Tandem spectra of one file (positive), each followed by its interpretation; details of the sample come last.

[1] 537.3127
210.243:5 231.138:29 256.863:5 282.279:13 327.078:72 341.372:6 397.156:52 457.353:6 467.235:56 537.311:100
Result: Not annotated. It comes off at 12.2 min.

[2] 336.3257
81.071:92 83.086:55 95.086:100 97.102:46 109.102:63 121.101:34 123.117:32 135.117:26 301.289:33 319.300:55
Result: Ion C22H42NO+, likely [M+H]+ of C22H41NO; structure open. It comes off at 12.2 min.
Peak assignments: 81.071 C6H9+; 83.086 C6H11+; 95.086 C7H11+; 97.102 C7H13+; 109.102 C8H13+; 121.101 C9H13+; 123.117 C9H15+; 135.117 C10H15+; 301.289 C22H37+; 319.300 C22H39O+

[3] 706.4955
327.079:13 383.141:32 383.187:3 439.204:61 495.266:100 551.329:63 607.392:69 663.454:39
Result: No annotation. It comes off at 12.2 min.

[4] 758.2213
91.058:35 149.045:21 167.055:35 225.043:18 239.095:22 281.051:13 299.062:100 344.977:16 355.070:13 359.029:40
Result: No confident match or formula. It comes off at 12.3 min.

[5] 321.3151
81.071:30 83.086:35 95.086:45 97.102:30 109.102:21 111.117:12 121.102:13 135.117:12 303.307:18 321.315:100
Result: The ion is C22H41O+. Likely class: Fatty Acyls. It comes off at 12.4 min.
Peak assignments: 81.071 C6H9+; 83.086 C6H11+; 95.086 C7H11+; 97.102 C7H13+; 109.102 C8H13+; 111.117 C8H15+; 121.102 C9H13+; 135.117 C10H15+; 303.307 C22H39+; 321.315 C22H41O+ precursor

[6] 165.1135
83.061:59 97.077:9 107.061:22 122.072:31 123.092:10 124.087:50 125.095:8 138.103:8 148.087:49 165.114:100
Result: The ion is C8H13N4+. It comes off at 12.5 min.
Peak assignments: 83.061 C4H7N2+; 97.077 C5H9N2+; 107.061 C6H7N2+; 122.072 C6H8N3+; 123.092 C7H11N2+; 124.087 C6H10N3+; 138.103 C7H12N3+; 148.087 C8H10N3+; 165.114 C8H13N4+ precursor

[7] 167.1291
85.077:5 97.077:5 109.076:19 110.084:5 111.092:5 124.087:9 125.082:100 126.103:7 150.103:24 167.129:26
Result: Ion C8H15N4+, likely [M+H]+ of C8H14N4; structure open. It comes off at 12.6 min.
Peak assignments: 85.077 C4H9N2+; 97.077 C5H9N2+; 109.076 C6H9N2+; 111.092 C6H11N2+; 124.087 C6H10N3+; 125.082 C5H9N4+; 126.103 C6H12N3+; 150.103 C8H12N3+; 167.129 C8H15N4+ precursor

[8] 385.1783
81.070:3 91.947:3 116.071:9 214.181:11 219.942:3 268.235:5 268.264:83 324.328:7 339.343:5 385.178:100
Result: Unassigned. It comes off at 12.6 min.

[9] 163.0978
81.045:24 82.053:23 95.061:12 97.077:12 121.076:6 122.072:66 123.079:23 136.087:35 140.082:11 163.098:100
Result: The ion is C8H11N4+. It comes off at 12.7 min.
Peak assignments: 81.045 C4H5N2+; 95.061 C5H7N2+; 97.077 C5H9N2+; 121.076 C7H9N2+; 122.072 C6H8N3+; 123.079 C6H9N3+•; 136.087 C7H10N3+; 163.098 C8H11N4+ precursor

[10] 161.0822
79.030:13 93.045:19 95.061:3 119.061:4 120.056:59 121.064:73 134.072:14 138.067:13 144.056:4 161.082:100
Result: The ion is C8H9N4+. It comes off at 12.8 min.
Peak assignments: 79.030 C4H3N2+; 93.045 C5H5N2+; 95.061 C5H7N2+; 119.061 C7H7N2+; 120.056 C6H6N3+; 121.064 C6H7N3+•; 134.072 C7H8N3+; 144.056 C8H6N3+; 161.082 C8H9N4+ precursor

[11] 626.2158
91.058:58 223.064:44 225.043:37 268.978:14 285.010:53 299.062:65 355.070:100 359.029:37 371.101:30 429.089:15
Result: No confident match or formula. It comes off at 12.9 min.

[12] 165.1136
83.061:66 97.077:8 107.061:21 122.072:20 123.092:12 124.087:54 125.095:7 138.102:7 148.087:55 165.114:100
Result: The ion is C8H13N4+. It comes off at 12.9 min.
Peak assignments: 83.061 C4H7N2+; 97.077 C5H9N2+; 107.061 C6H7N2+; 122.072 C6H8N3+; 123.092 C7H11N2+; 124.087 C6H10N3+; 138.102 C7H12N3+; 148.087 C8H10N3+; 165.114 C8H13N4+ precursor

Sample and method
Source given for the study: environmental samples
MS platform: Q Exactive
Preparation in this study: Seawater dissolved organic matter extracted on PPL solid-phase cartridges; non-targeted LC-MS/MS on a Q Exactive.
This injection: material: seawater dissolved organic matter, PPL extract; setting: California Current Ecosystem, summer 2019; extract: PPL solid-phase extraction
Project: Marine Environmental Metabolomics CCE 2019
